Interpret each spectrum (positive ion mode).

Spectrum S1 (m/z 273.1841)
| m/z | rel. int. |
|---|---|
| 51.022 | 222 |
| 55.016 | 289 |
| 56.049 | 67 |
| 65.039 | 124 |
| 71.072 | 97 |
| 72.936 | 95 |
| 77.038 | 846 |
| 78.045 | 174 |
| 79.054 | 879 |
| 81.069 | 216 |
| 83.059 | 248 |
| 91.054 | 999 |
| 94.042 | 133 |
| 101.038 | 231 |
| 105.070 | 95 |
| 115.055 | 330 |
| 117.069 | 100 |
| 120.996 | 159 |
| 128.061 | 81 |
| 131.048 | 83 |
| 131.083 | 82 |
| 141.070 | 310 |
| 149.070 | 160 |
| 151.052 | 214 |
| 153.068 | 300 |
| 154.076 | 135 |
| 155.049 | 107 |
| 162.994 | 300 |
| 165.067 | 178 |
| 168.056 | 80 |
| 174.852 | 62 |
The ion is C18H25O2+. Retention time: 65 s.
Fragment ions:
51.022: C4H3+
65.039: C5H5+
77.038: C6H5+
79.054: C6H7+
81.069: C6H9+
91.054: C7H7+
94.042: C6H6O+•
101.038: C8H5+
105.070: C8H9+
115.055: C9H7+
117.069: C9H9+
131.048: C9H7O+
141.070: C11H9+

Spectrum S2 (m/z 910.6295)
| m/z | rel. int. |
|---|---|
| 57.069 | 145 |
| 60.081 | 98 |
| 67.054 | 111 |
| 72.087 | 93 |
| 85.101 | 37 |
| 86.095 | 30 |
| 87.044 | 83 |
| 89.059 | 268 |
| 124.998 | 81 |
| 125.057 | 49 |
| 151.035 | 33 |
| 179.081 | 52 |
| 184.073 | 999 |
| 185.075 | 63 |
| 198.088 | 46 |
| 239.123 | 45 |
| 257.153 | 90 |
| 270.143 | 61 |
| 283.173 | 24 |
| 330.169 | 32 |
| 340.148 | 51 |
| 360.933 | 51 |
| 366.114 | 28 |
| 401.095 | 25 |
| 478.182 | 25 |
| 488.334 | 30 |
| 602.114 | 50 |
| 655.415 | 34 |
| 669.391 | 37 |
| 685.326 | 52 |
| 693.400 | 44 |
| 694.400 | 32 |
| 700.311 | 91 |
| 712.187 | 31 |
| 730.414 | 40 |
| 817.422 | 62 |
PC 46:10, C54H88NO8P, [M+H]+; phosphatidylcholine by its class-specific fragments. Retention time: 88 s.
Fragment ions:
57.069: C4H9+
60.081: C3H10N+
67.054: C5H7+
87.044: C4H7O2+
257.153: C17H21O2+

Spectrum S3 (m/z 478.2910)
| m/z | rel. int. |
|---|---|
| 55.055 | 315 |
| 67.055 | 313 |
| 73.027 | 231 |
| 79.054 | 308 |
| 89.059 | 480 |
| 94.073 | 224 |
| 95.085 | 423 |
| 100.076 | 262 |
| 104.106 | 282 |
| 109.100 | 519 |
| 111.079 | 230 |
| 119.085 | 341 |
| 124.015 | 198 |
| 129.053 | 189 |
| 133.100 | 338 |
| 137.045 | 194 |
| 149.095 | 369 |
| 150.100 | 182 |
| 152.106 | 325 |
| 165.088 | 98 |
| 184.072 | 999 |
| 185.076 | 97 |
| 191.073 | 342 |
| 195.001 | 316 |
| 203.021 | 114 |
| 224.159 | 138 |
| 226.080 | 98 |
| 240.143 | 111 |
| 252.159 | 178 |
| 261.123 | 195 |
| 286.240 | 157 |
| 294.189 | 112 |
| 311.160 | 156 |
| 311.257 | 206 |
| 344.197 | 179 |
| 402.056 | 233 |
[M+H]+ of LPC 15:2, C23H44NO7P (rule-based lipid annotation). Retention time: 90 s.
Fragment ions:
55.055: C4H7+
79.054: C6H7+
89.059: C4H9O2+
95.085: C7H11+
100.076: C5H10NO+
104.106: C5H14NO+
109.100: C8H13+
119.085: C9H11+
124.015: C2H7NO3P+
133.100: C10H13+
149.095: C10H13O+
191.073: C14H9N+•
252.159: C14H22NO3+
311.160: C13H28O6P+
311.257: C19H35O3+
344.197: C17H31NO4P+

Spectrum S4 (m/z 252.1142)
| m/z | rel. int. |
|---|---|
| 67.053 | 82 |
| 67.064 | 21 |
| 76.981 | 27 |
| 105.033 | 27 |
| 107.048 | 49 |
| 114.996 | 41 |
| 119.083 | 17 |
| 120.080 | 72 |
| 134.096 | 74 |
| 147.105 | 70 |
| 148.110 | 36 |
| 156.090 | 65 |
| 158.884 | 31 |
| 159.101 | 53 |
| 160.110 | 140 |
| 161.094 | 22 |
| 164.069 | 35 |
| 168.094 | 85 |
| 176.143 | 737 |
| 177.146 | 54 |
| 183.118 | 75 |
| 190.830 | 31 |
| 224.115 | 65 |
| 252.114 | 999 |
The ion is C14H19ClNO+. Possibly formed in the source. Retention time: 96 s.
Fragment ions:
120.080: C8H10N+
134.096: C9H12N+
168.094: C13H12+•
176.143: C12H18N+
183.118: C14H15+
252.114: C14H19ClNO+ (precursor)

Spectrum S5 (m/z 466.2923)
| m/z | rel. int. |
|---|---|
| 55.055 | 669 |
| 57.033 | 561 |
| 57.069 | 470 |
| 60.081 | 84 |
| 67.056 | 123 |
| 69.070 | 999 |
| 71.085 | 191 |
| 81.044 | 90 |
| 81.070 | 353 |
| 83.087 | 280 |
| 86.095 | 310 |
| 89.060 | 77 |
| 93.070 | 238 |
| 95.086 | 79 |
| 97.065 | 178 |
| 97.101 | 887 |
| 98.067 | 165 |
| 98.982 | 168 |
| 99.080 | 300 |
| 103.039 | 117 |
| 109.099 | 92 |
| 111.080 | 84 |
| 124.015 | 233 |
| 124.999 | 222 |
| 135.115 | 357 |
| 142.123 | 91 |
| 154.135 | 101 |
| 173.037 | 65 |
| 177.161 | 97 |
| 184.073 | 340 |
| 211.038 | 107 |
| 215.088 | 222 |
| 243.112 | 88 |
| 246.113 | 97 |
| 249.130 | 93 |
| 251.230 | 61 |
The ion is C22H45NO7P+. Class: Glycerophospholipids. Retention time: 106 s.
Fragment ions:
55.055: C4H7+
57.033: C3H5O+
57.069: C4H9+
60.081: C3H10N+
69.070: C5H9+
71.085: C5H11+
81.070: C6H9+
89.060: C4H9O2+
93.070: C7H9+
95.086: C7H11+
97.065: C6H9O+
97.101: C7H13+
99.080: C6H11O+
103.039: C4H7O3+
111.080: C7H11O+
124.015: C2H7NO3P+
124.999: C2H6O4P+
142.123: C8H16NO+
173.037: C7H10O3P+
246.113: C14H16NO3+

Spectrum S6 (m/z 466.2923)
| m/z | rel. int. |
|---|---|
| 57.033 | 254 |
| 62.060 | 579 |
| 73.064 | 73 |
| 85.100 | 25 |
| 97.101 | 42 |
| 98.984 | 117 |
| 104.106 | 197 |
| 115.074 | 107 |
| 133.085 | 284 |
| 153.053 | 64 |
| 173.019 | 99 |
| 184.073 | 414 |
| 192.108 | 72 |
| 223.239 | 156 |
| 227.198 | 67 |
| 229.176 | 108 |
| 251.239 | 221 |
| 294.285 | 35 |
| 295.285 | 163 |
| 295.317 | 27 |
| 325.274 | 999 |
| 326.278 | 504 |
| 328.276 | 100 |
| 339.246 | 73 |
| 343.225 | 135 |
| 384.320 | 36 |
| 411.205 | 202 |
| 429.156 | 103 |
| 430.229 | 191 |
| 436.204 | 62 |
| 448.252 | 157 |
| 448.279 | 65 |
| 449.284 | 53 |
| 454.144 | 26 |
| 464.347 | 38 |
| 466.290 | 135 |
The ion is C22H45NO7P+. Class: Glycerophospholipids. Retention time: 116 s.
Fragment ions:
57.033: C3H5O+
62.060: C2H8NO+
97.101: C7H13+
98.984: H4O4P+
104.106: C5H14NO+
325.274: C20H37O3+
343.225: C15H36O6P+
466.290: C22H45NO7P+ (precursor)

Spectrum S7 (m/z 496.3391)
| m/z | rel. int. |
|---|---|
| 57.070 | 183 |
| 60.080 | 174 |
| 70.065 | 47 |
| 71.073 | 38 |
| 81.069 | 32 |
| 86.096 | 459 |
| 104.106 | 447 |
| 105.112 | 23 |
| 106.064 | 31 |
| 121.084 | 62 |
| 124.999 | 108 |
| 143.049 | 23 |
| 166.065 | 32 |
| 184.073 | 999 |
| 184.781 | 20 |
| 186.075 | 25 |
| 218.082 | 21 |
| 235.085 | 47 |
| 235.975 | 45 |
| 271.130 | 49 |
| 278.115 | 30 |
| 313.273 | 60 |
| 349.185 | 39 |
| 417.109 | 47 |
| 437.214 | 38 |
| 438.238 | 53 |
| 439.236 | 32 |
LPC 16:0, C24H50NO7P, [M+H]+; lysophosphatidylcholine by its class-specific fragments. Retention time: 140 s.
Fragment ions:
57.070: C4H9+
60.080: C3H10N+
70.065: C4H8N+
86.096: C5H12N+
104.106: C5H14NO+
124.999: C2H6O4P+
271.130: C10H24O6P+
313.273: C19H37O3+

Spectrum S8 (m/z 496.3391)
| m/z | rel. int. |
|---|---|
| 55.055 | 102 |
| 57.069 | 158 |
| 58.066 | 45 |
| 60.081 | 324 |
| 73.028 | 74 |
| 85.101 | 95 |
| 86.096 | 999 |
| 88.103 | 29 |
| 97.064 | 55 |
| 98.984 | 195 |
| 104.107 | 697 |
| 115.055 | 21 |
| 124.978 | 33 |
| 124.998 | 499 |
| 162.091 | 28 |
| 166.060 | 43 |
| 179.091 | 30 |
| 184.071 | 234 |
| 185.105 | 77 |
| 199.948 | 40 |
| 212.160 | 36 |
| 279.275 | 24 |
The ion is C24H51NO7P+. Class: Glycerophospholipids. Retention time: 140 s.
Fragment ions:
55.055: C4H7+
57.069: C4H9+
58.066: C3H8N+
60.081: C3H10N+
73.028: C3H5O2+
85.101: C6H13+
86.096: C5H12N+
97.064: C6H9O+
98.984: H4O4P+
104.107: C5H14NO+

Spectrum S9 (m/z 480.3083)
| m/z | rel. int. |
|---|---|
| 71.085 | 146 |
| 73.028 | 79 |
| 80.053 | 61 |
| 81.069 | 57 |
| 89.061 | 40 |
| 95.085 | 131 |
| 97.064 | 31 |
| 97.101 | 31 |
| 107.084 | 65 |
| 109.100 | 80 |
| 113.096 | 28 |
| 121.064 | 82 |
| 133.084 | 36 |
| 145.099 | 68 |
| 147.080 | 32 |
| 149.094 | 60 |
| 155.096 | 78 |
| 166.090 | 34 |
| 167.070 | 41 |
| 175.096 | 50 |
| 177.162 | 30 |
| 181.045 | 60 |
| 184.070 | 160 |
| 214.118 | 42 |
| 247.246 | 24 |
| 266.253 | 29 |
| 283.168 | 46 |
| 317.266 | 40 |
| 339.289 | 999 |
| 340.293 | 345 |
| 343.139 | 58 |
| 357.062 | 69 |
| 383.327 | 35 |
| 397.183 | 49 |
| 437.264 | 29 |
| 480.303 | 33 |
The ion is C23H47NO7P+. Class: Glycerophospholipids. Retention time: 142 s.
Fragment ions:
71.085: C5H11+
73.028: C3H5O2+
89.061: C4H9O2+
95.085: C7H11+
121.064: C8H9O+
167.070: C9H11O3+
175.096: C8H15O4+
283.168: C12H28O5P+
339.289: C21H39O3+
480.303: C23H47NO7P+ (precursor)

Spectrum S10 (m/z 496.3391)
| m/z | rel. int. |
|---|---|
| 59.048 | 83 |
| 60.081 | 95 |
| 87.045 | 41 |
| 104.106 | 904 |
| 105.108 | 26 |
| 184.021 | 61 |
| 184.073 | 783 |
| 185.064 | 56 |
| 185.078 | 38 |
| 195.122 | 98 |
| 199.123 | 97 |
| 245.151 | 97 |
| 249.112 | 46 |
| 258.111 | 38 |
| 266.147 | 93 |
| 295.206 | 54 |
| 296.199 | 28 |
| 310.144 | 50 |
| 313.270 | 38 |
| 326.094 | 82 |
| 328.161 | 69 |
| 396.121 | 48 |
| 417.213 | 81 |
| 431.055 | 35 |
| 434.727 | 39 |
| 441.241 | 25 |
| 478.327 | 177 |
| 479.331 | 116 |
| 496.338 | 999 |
Fragments are those of a lysophosphatidylcholine. Mass fits LPC 16:0, C24H50NO7P, as [M+H]+. Retention time: 142 s.
Fragment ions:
59.048: C3H7O+
60.081: C3H10N+
87.045: C4H7O2+
104.106: C5H14NO+
249.112: C14H17O4+
478.327: C24H49NO6P+
496.338: C24H51NO7P+ (precursor)

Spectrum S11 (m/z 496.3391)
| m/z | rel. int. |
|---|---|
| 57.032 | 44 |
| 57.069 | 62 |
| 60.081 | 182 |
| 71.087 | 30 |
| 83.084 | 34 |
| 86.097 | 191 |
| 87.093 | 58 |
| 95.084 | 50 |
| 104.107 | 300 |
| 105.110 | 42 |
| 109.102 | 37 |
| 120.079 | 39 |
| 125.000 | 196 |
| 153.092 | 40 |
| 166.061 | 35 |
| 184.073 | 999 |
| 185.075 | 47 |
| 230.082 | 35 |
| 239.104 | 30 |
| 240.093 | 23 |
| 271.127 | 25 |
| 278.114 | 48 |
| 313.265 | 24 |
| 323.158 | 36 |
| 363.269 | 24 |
Lipid: LPC 16:0 (C24H50NO7P, [M+H]+). Retention time: 142 s.
Fragment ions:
57.069: C4H9+
60.081: C3H10N+
86.097: C5H12N+
104.107: C5H14NO+
125.000: C2H6O4P+
153.092: C9H13O2+

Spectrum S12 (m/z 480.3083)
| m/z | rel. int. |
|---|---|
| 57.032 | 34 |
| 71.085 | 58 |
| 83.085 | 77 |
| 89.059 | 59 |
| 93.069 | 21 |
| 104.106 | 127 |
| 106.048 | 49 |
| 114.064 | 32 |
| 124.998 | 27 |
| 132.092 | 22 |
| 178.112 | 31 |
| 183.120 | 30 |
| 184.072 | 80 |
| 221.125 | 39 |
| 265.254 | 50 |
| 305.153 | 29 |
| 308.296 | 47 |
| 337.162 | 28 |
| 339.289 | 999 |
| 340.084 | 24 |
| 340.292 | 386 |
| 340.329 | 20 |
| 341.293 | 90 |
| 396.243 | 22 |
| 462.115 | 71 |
The ion is C23H47NO7P+. Class: Glycerophospholipids. Retention time: 144 s.
Fragment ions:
71.085: C5H11+
83.085: C6H11+
89.059: C4H9O2+
104.106: C5H14NO+
265.254: C18H33O+
308.296: C20H38NO+
339.289: C21H39O3+

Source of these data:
Organism or sample type: Tunicata
Acquired on: 6545 Q-TOF LC/MS
Preparation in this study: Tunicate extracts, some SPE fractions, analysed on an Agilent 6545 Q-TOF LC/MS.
Method: Agilent 6545 Q-TOF LC/MS
Material: tunicate
Data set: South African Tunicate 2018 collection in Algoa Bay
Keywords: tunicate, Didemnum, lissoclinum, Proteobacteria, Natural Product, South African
